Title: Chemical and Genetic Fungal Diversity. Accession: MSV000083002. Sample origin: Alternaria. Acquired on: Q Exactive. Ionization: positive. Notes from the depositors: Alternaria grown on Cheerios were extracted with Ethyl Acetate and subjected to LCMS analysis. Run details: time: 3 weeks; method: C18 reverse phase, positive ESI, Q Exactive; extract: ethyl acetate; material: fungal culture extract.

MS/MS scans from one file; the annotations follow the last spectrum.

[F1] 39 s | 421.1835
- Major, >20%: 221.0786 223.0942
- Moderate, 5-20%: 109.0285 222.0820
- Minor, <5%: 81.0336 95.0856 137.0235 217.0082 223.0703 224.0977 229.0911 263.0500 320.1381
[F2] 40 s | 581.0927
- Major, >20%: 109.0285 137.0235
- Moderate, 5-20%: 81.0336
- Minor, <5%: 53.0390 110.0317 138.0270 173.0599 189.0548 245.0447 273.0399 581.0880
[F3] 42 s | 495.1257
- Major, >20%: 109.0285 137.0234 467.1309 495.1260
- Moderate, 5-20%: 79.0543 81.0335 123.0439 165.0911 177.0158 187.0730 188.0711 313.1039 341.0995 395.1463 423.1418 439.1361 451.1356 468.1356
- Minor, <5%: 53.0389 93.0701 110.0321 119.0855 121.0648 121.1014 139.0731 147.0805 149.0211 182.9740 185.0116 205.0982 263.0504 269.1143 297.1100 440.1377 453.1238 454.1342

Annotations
F1 (421.1835): Ion C20H30NaO8+, likely [M+Na]+ of C20H30O8; structure open.
Fragment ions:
  m/z 109.0285 C6H5O2+
  m/z 221.0786 C10H14NaO4+
  m/z 223.0942 C10H16NaO4+
Structure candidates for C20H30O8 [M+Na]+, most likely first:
  CC(O)CC1CCC(=O)C=CC(=O)OC(CC(C)O)CCC(O)C=CC(=O)O1 (in silico) 0.17
  something else 0.83
F2 (581.0927): The ion is best explained as C28H21O14+.
Fragment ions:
  m/z 81.0336 C5H5O+
  m/z 109.0285 C6H5O2+
  m/z 137.0235 C7H5O3+
  m/z 581.0880 precursor
F3 (495.1257): Ion C24H24NaO10+, likely [M+Na]+ of C24H24O10; structure open.
Fragment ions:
  m/z 79.0543 C6H7+
  m/z 81.0335 C5H5O+
  m/z 93.0701 C7H9+
  m/z 109.0285 C6H5O2+
  m/z 123.0439 C7H7O2+
  m/z 137.0234 C7H5O3+
  m/z 165.0911 C10H13O2+
  m/z 177.0158 C7H6NaO4+
  m/z 187.0730 C10H12NaO2+
  m/z 313.1039 C16H18NaO5+
  m/z 341.0995 C17H18NaO6+
  m/z 395.1463 C21H24NaO6+
  m/z 423.1418 C22H24NaO7+
  m/z 439.1361 C22H24NaO8+
  m/z 451.1356 C23H24NaO8+
  m/z 467.1309 C23H24NaO9+
  m/z 495.1260 precursor
